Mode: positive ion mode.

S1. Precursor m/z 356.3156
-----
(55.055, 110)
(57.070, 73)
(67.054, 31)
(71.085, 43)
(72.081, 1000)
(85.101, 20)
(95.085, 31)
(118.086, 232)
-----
Ion C21H42NO3+, likely [M+H]+ of C21H41NO3; structure open. Likely class: Carboxylic acids and derivatives. Collision energy 27.5.
Peak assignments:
- 55.055 C4H7+
- 57.070 C4H9+
- 71.085 C5H11+
- 72.081 C4H10N+
- 118.086 C5H12NO2+
Ranked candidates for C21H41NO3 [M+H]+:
- N-Palmitoyl valine, CCCCCCCCCCCCCCCC(=O)NC(C(=O)O)C(C)C (0.30)
- 2-(hexadecanoylamino)pentanoic acid, CCCCCCCCCCCCCCCC(=O)NC(CCC)C(=O)O (0.04)
- other (0.66)

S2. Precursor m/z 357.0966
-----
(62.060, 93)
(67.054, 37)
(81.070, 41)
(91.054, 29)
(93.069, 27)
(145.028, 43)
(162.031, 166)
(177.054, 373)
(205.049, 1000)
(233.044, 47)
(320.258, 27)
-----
Ion C19H17O7+, likely [M+H]+ of C19H16O7; structure open. Collision energy 27.5.
Peak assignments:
- 81.070 C6H9+
- 145.028 C9H5O2+
- 162.031 C9H6O3+•
- 177.054 C10H9O3+ loss of C9H8O4
- 205.049 C11H9O4+ loss of C8H8O3
- 233.044 C12H9O5+ loss of C7H8O2

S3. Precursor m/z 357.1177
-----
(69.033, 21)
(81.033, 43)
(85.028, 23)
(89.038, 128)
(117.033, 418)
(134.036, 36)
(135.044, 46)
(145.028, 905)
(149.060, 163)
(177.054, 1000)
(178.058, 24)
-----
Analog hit: 4-Feruloylquinic acid | COc1cc(C=CC(=O)OC2C(O)CC(O)(C(=O)O)CC2O)ccc1O | [M+H]+ | delta -12.0000 | -C. (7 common, 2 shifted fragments) So [M+H]+ of C16H20O9. Collision energy 27.5.
Peak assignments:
- 89.038 C7H5+
- 117.033 C8H5O+
- 135.044 C8H7O2+
- 145.028 C9H5O2+
- 149.060 C9H9O2+
- 177.054 C10H9O3+ loss of C6H12O6

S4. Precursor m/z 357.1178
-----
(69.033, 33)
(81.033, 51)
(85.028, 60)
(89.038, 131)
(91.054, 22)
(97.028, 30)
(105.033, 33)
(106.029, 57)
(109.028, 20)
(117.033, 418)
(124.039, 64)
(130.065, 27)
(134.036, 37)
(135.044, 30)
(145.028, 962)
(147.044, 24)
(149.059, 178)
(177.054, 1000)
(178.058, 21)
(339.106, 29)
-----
Ion C16H21O9+, likely [M+H]+ of C16H20O9; structure open. Likely class: Cinnamic acids and derivatives. Collision energy 27.5.
Peak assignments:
- 81.033 C5H5O+
- 85.028 C4H5O2+
- 89.038 C7H5+
- 117.033 C8H5O+
- 145.028 C9H5O2+
- 149.059 C9H9O2+
- 177.054 C10H9O3+ loss of C6H12O6
Ranked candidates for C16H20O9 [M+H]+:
- Feruloyl Hexoside, COc1cc(C=CC(=O)OC2OC(CO)C(O)C(O)C2O)ccc1O (0.20)
- HY-N2723, COc1cc(C=CC(=O)OCC2OC(O)C(O)C(O)C2O)ccc1O (0.08)
- other (0.72)

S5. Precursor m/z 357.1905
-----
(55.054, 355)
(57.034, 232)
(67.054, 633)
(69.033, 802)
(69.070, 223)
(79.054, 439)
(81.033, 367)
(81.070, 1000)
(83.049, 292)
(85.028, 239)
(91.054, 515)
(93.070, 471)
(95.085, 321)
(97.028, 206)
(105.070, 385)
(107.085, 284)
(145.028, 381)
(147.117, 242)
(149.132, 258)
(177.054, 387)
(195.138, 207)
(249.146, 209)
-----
Ion C18H29O7+, likely [M+H]+ of C18H28O7; structure open. Collision energy 27.5.
Peak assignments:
- 55.054 C4H7+
- 57.034 C3H5O+
- 67.054 C5H7+
- 69.033 C4H5O+
- 69.070 C5H9+
- 79.054 C6H7+
- 81.033 C5H5O+
- 81.070 C6H9+
- 83.049 C5H7O+
- 85.028 C4H5O2+
- 91.054 C7H7+
- 93.070 C7H9+
- 95.085 C7H11+
- 97.028 C5H5O2+
- 105.070 C8H9+
- 107.085 C8H11+
- 145.028 C9H5O2+
- 147.117 C11H15+
- 149.132 C11H17+
- 177.054 C10H9O3+ loss of C8H20O4
- 195.138 C12H19O2+ loss of C6H10O5
Ranked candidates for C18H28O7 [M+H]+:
- C=CC1(C)CCCC(C)=C1CC(=O)OC1OC(CO)C(O)C(O)C1O (0.14)
- other (0.86)

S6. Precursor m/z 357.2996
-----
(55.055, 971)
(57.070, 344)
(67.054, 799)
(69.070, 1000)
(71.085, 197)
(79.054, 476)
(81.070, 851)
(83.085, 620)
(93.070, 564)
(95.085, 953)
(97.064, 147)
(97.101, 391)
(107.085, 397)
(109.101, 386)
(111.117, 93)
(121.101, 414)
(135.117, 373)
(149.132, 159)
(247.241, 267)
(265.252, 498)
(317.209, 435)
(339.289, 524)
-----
Lipid MG 18:1 (C21H40O4, [M+H]+); chains and positions are not fixed. Collision energy 27.5.
Peak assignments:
- 55.055 C4H7+
- 57.070 C4H9+
- 67.054 C5H7+
- 69.070 C5H9+
- 71.085 C5H11+
- 79.054 C6H7+
- 81.070 C6H9+
- 83.085 C6H11+
- 93.070 C7H9+
- 95.085 C7H11+
- 97.064 C6H9O+
- 97.101 C7H13+
- 107.085 C8H11+
- 109.101 C8H13+
- 111.117 C8H15+
- 121.101 C9H13+
- 135.117 C10H15+
- 149.132 C11H17+
- 247.241 C18H31+ loss of C3H10O4
- 265.252 C18H33O+ loss of C3H8O3
- 339.289 C21H39O3+ loss of H2O

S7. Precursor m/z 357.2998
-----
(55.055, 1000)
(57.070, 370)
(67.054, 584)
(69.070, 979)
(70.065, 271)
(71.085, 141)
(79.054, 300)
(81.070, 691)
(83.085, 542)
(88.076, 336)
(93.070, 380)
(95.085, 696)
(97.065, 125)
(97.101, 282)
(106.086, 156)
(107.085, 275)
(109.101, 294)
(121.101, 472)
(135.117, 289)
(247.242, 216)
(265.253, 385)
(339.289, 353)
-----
Lipid MG 18:1 (C21H40O4, [M+H]+), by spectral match. Belongs to monoacylglycerol. Collision energy 27.5.
Peak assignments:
- 55.055 C4H7+
- 57.070 C4H9+
- 67.054 C5H7+
- 69.070 C5H9+
- 71.085 C5H11+
- 79.054 C6H7+
- 81.070 C6H9+
- 83.085 C6H11+
- 93.070 C7H9+
- 95.085 C7H11+
- 97.065 C6H9O+
- 97.101 C7H13+
- 107.085 C8H11+
- 109.101 C8H13+
- 121.101 C9H13+
- 135.117 C10H15+
- 247.242 C18H31+ loss of C3H10O4
- 265.253 C18H33O+ loss of C3H8O3
- 339.289 C21H39O3+ loss of H2O

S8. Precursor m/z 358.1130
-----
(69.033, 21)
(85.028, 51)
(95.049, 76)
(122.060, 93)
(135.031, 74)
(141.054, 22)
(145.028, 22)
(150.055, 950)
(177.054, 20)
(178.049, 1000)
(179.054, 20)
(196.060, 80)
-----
HMBOA + O-Hex, C15H19NO9, [M+H]+, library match (level 2). SMILES c1(OC)ccc2c(c1)OC(OC1OC(CO)C(O)C(O)C1O)C(=O)N2 Isomers are not excluded. Collision energy 27.5.
Peak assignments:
- 85.028 C4H5O2+
- 95.049 C6H7O+
- 122.060 C7H8NO+
- 141.054 C7H9O3+
- 150.055 C8H8NO2+
- 178.049 C9H8NO3+ loss of C6H12O6
- 196.060 C9H10NO4+ loss of C6H10O5

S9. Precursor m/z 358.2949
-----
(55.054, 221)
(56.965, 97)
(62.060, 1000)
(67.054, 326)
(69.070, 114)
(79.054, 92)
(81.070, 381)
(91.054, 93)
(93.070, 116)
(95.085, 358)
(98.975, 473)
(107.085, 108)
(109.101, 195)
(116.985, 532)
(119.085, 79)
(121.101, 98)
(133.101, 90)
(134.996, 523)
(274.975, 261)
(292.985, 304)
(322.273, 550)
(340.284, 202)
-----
Composition C20H40NO4+; not identified further. Likely class: Organonitrogen compounds. Collision energy 27.5.
Peak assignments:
- 55.054 C4H7+
- 62.060 C2H8NO+
- 67.054 C5H7+
- 69.070 C5H9+
- 79.054 C6H7+
- 81.070 C6H9+
- 91.054 C7H7+
- 93.070 C7H9+
- 95.085 C7H11+
- 107.085 C8H11+
- 109.101 C8H13+
- 119.085 C9H11+
- 121.101 C9H13+
- 133.101 C10H13+
- 322.273 C20H36NO2+ loss of 2 H2O
- 340.284 C20H38NO3+ loss of H2O

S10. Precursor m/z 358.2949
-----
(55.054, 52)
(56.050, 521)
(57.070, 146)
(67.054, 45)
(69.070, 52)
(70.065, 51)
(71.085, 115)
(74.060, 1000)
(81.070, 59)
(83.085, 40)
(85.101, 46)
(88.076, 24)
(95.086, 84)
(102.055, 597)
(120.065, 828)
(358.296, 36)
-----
Putatively Thr-C16:0 (C20H39NO4, [M+H]+): CCCCCCCCCCCCCCCC(=O)NC(C(=O)O)C(C)O The spectrum does not place double bonds or branches. Collision energy 27.5.
Peak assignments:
- 55.054 C4H7+
- 56.050 C3H6N+
- 57.070 C4H9+
- 67.054 C5H7+
- 69.070 C5H9+
- 71.085 C5H11+
- 74.060 C3H8NO+
- 81.070 C6H9+
- 83.085 C6H11+
- 85.101 C6H13+
- 95.086 C7H11+
- 102.055 C4H8NO2+
- 120.065 C4H10NO3+
- 358.296 C20H40NO4+ (precursor)

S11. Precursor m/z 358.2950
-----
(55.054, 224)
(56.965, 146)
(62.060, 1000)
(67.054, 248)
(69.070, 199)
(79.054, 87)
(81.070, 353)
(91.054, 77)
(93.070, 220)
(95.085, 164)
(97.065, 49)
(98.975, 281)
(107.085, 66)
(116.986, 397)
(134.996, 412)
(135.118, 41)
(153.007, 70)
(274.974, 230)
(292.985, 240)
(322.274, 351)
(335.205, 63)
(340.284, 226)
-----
Composition C20H40NO4+; not identified further. Likely class: Organonitrogen compounds. Collision energy 27.5.
Peak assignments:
- 55.054 C4H7+
- 62.060 C2H8NO+
- 67.054 C5H7+
- 69.070 C5H9+
- 79.054 C6H7+
- 81.070 C6H9+
- 91.054 C7H7+
- 93.070 C7H9+
- 95.085 C7H11+
- 97.065 C6H9O+
- 107.085 C8H11+
- 135.118 C10H15+
- 322.274 C20H36NO2+ loss of 2 H2O
- 340.284 C20H38NO3+ loss of H2O

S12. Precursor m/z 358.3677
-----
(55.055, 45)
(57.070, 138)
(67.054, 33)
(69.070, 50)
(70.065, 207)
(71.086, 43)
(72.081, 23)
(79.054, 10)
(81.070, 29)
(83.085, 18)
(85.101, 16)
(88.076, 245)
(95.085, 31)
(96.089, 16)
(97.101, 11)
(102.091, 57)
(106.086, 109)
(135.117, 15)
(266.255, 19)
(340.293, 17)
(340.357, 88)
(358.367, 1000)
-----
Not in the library, but it fragments like 2,2'-(Tetradecylimino)diethanol (CCCCCCCCCCCCCCN(CCO)CCO) offset by +56.0626 = +C4H8. (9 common, 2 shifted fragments) Likely C22H47NO2, observed as [M+H]+. Suggests C4H8 more (longer chain). The scaffold is a hypothesis. Collision energy 27.5.
Peak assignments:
- 55.055 C4H7+
- 57.070 C4H9+
- 69.070 C5H9+
- 70.065 C4H8N+
- 71.086 C5H11+
- 72.081 C4H10N+
- 85.101 C6H13+
- 88.076 C4H10NO+
- 102.091 C5H12NO+
- 106.086 C4H12NO2+
- 340.357 C22H46NO+ loss of H2O
- 358.367 C22H48NO2+ (precursor)

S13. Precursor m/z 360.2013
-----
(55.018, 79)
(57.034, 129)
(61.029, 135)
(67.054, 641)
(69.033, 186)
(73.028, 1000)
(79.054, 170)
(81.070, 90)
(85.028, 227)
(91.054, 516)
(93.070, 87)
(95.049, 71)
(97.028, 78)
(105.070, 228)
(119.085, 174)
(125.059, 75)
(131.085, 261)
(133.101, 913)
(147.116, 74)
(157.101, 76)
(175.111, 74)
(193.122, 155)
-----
Composition C17H30NO7+; not identified further. Collision energy 27.5.
Peak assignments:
- 55.018 C3H3O+
- 57.034 C3H5O+
- 61.029 C2H5O2+
- 67.054 C5H7+
- 69.033 C4H5O+
- 73.028 C3H5O2+
- 79.054 C6H7+
- 81.070 C6H9+
- 85.028 C4H5O2+
- 91.054 C7H7+
- 93.070 C7H9+
- 95.049 C6H7O+
- 97.028 C5H5O2+
- 105.070 C8H9+
- 119.085 C9H11+
- 125.059 C7H9O2+
- 131.085 C10H11+
- 133.101 C10H13+
- 147.116 C11H15+
- 157.101 C12H13+
- 175.111 C12H15O+ loss of C5H15NO6
- 193.122 C12H17O2+ loss of C5H13NO5

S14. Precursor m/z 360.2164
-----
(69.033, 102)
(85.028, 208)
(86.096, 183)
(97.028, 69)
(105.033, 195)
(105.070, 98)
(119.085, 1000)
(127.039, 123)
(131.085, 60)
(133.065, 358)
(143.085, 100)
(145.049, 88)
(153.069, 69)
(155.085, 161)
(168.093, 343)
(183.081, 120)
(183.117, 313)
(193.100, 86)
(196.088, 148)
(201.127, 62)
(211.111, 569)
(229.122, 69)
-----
Best ion formula, uncertain: C21H30NO4+. Collision energy 27.5.
Peak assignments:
- 69.033 C4H5O+
- 85.028 C4H5O2+
- 86.096 C5H12N+
- 97.028 C5H5O2+
- 105.033 C7H5O+
- 105.070 C8H9+
- 119.085 C9H11+
- 127.039 C6H7O3+
- 131.085 C10H11+
- 133.065 C9H9O+
- 143.085 C11H11+
- 145.049 C6H9O4+
- 153.069 C12H9+
- 155.085 C12H11+
- 168.093 C13H12+•
- 183.081 C13H11O+ loss of C8H19NO3
- 183.117 C14H15+ loss of C7H15NO4
- 193.100 C15H13+ loss of C6H17NO4
- 196.088 C14H12O+•
- 201.127 C14H17O+ loss of C7H13NO3
- 211.111 C15H15O+ loss of C6H15NO3
- 229.122 C15H17O2+ loss of C6H13NO2

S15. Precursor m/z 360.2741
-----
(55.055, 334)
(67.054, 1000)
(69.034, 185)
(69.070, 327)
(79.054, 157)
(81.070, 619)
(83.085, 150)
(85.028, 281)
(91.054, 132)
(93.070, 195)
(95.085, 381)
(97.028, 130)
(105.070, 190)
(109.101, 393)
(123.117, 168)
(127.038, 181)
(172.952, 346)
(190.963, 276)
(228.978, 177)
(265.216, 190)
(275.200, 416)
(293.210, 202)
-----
Ion C19H38NO5+, likely [M+NH4]+ of C19H34O5; structure open. Collision energy 27.5.
Peak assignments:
- 55.055 C4H7+
- 67.054 C5H7+
- 69.034 C4H5O+
- 69.070 C5H9+
- 79.054 C6H7+
- 81.070 C6H9+
- 83.085 C6H11+
- 85.028 C4H5O2+
- 91.054 C7H7+
- 93.070 C7H9+
- 95.085 C7H11+
- 97.028 C5H5O2+
- 105.070 C8H9+
- 109.101 C8H13+
- 123.117 C9H15+
- 127.038 C6H7O3+
- 265.216 C17H29O2+ loss of C2H9NO3
- 275.200 C18H27O2+ loss of CH11NO3
- 293.210 C18H29O3+ loss of CH9NO2

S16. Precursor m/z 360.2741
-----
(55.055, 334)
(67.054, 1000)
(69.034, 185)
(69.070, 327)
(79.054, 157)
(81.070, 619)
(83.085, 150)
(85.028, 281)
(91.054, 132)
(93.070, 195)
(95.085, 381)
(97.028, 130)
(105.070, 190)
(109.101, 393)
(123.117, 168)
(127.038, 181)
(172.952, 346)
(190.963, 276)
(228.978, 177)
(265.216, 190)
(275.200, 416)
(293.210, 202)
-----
Ion C19H38NO5+, likely [M+NH4]+ of C19H34O5; structure open. Collision energy 27.5.
Peak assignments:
- 55.055 C4H7+
- 67.054 C5H7+
- 69.034 C4H5O+
- 69.070 C5H9+
- 79.054 C6H7+
- 81.070 C6H9+
- 83.085 C6H11+
- 85.028 C4H5O2+
- 91.054 C7H7+
- 93.070 C7H9+
- 95.085 C7H11+
- 97.028 C5H5O2+
- 105.070 C8H9+
- 109.101 C8H13+
- 123.117 C9H15+
- 127.038 C6H7O3+
- 265.216 C17H29O2+ loss of C2H9NO3
- 275.200 C18H27O2+ loss of CH11NO3
- 293.210 C18H29O3+ loss of CH9NO2

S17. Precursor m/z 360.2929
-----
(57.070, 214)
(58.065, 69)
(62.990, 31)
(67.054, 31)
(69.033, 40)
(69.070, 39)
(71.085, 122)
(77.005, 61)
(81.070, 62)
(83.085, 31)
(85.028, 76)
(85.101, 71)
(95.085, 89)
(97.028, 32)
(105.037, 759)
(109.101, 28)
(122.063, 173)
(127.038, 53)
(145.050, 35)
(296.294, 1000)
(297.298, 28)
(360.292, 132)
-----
Ion C20H42NO2S+, likely [M+H]+ of C20H41NO2S; structure open. Collision energy 27.5.
Peak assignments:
- 57.070 C4H9+
- 58.065 C3H8N+
- 69.033 C4H5O+
- 71.085 C5H11+
- 77.005 C2H5OS+
- 81.070 C6H9+
- 85.028 C4H5O2+
- 85.101 C6H13+
- 95.085 C7H11+
- 105.037 C4H9OS+
- 122.063 C4H12NOS+
- 296.294 C19H38NO+ loss of CH4OS
- 360.292 C20H42NO2S+ (precursor)
Ranked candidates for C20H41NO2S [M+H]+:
- CCCCCCCCCCCCCCCC(=O)NCCCS(C)=O (in silico) (0.14)
- other (0.86)

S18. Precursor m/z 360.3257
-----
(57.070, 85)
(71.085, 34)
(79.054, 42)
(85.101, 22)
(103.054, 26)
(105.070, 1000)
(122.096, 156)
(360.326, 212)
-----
Ion C24H42NO+, likely [M+H]+ of C24H41NO; structure open. Likely class: Fatty Acyls. Collision energy 27.5.
Peak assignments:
- 57.070 C4H9+
- 79.054 C6H7+
- 105.070 C8H9+
- 122.096 C8H12N+
- 360.326 C24H42NO+ (precursor)
Ranked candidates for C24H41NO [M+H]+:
- C16 0 N-Acyl 2-phenylethylamine, CCCCCCCCCCCCCCCC(=O)NCCc1ccccc1 (0.30)
- other (0.70)

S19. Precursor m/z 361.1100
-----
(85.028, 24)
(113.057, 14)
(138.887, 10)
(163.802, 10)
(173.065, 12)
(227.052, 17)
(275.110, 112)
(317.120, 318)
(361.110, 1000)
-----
Ion C13H22NaO10+, likely [M+Na]+ of C13H22O10; structure open. Collision energy 27.5.
Peak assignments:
- 85.028 C4H5O2+
- 113.057 C4H10NaO2+
- 227.052 C8H12NaO6+ loss of C5H10O4
- 275.110 C10H20NaO7+ loss of C3H2O3
- 317.120 C12H22NaO8+ loss of CO2
- 361.110 C13H22NaO10+ (precursor)

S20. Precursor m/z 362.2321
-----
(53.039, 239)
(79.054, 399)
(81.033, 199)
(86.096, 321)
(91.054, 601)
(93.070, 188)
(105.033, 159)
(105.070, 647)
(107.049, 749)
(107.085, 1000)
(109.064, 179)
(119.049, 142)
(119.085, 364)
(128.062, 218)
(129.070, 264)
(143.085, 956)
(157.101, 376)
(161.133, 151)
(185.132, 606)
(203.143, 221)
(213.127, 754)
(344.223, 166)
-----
Composition C21H32NO4+; not identified further. Collision energy 27.5.
Peak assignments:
- 53.039 C4H5+
- 79.054 C6H7+
- 81.033 C5H5O+
- 86.096 C5H12N+
- 91.054 C7H7+
- 93.070 C7H9+
- 105.033 C7H5O+
- 105.070 C8H9+
- 107.049 C7H7O+
- 107.085 C8H11+
- 109.064 C7H9O+
- 119.049 C8H7O+
- 119.085 C9H11+
- 128.062 C10H8+•
- 129.070 C10H9+
- 143.085 C11H11+
- 157.101 C12H13+
- 161.133 C12H17+
- 185.132 C14H17+ loss of C7H15NO4
- 203.143 C14H19O+ loss of C7H13NO3
- 213.127 C15H17O+ loss of C6H15NO3

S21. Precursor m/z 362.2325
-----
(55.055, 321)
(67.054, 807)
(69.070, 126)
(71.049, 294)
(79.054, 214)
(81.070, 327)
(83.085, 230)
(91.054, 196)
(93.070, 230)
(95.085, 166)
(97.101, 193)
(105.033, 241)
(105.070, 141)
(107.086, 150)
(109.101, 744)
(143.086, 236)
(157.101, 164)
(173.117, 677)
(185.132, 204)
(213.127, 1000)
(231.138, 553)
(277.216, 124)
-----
Composition C21H32NO4+; not identified further. Collision energy 27.5.
Peak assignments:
- 55.055 C4H7+
- 67.054 C5H7+
- 69.070 C5H9+
- 71.049 C4H7O+
- 79.054 C6H7+
- 81.070 C6H9+
- 83.085 C6H11+
- 91.054 C7H7+
- 93.070 C7H9+
- 95.085 C7H11+
- 97.101 C7H13+
- 105.033 C7H5O+
- 105.070 C8H9+
- 107.086 C8H11+
- 109.101 C8H13+
- 143.086 C11H11+
- 157.101 C12H13+
- 173.117 C9H17O3+ loss of C12H15NO
- 185.132 C14H17+ loss of C7H15NO4
- 213.127 C15H17O+ loss of C6H15NO3
- 231.138 C15H19O2+ loss of C6H13NO2
- 277.216 C18H29O2+ loss of C3H3NO2

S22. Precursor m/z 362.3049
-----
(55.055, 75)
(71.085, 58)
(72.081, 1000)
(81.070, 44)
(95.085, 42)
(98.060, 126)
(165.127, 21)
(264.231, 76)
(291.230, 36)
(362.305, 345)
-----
Composition C23H40NO2+; not identified further. Likely class: Pyrrolidines. Collision energy 27.5.
Peak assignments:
- 55.055 C4H7+
- 71.085 C5H11+
- 72.081 C4H10N+
- 81.070 C6H9+
- 95.085 C7H11+
- 98.060 C5H8NO+
- 362.305 C23H40NO2+ (precursor)

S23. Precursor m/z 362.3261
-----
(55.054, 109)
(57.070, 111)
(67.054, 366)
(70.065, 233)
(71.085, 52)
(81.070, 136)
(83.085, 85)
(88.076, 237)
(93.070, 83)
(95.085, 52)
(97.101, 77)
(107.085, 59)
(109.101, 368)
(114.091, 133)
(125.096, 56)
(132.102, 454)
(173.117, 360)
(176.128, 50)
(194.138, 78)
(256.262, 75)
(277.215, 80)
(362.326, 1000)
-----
Ion C20H44NO4+, likely [M]+ of C20H44NO4; structure open. Collision energy 27.5.
Peak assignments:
- 55.054 C4H7+
- 57.070 C4H9+
- 67.054 C5H7+
- 70.065 C4H8N+
- 71.085 C5H11+
- 81.070 C6H9+
- 83.085 C6H11+
- 88.076 C4H10NO+
- 93.070 C7H9+
- 95.085 C7H11+
- 97.101 C7H13+
- 107.085 C8H11+
- 109.101 C8H13+
- 114.091 C6H12NO+
- 125.096 C8H13O+
- 132.102 C6H14NO2+
- 173.117 C9H17O3+ loss of C11H27NO
- 176.128 C8H18NO3+ loss of C12H26O
- 194.138 C8H20NO4+ loss of C12H24
- 362.326 C20H44NO4+ (precursor)
Ranked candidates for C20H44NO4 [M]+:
- CCCCCCCCCCCC[N+](CCO)(CCO)CCOCCO (in silico) (0.17)
- other (0.83)

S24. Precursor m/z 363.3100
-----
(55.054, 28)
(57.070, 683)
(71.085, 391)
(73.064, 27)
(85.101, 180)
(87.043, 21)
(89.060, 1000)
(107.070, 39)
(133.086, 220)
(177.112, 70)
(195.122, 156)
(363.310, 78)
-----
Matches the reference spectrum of 3,6,9,12-Tetraoxatetracosan-1-ol. Formula C20H42O5, ion [M+H]+, structure OCCOCCOCCOCCOCCCCCCCCCCCC. Branching and double-bond position are not determined by this spectrum. Collision energy 27.5.
Peak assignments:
- 55.054 C4H7+
- 57.070 C4H9+
- 71.085 C5H11+
- 73.064 C4H9O+
- 85.101 C6H13+
- 87.043 C4H7O2+
- 107.070 C4H11O3+
- 195.122 C8H19O5+ loss of C12H24
- 363.310 C20H43O5+ (precursor)

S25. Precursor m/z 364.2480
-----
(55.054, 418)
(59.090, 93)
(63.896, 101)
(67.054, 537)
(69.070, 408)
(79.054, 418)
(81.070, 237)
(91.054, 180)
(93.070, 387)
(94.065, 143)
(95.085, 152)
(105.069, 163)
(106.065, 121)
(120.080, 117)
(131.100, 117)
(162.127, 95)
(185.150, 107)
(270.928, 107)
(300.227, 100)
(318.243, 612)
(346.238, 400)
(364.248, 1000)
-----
Composition C21H34NO4+; not identified further. Collision energy 27.5.
Peak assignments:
- 55.054 C4H7+
- 67.054 C5H7+
- 69.070 C5H9+
- 79.054 C6H7+
- 81.070 C6H9+
- 91.054 C7H7+
- 93.070 C7H9+
- 94.065 C6H8N+
- 95.085 C7H11+
- 105.069 C8H9+
- 106.065 C7H8N+
- 120.080 C8H10N+
- 162.127 C11H16N+
- 318.243 C20H32NO2+ loss of CH2O2
- 346.238 C21H32NO3+ loss of H2O
- 364.248 C21H34NO4+ (precursor)

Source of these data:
Organism listed for the study: Zea mays
Mass spectrometer: Q Exactive
Study: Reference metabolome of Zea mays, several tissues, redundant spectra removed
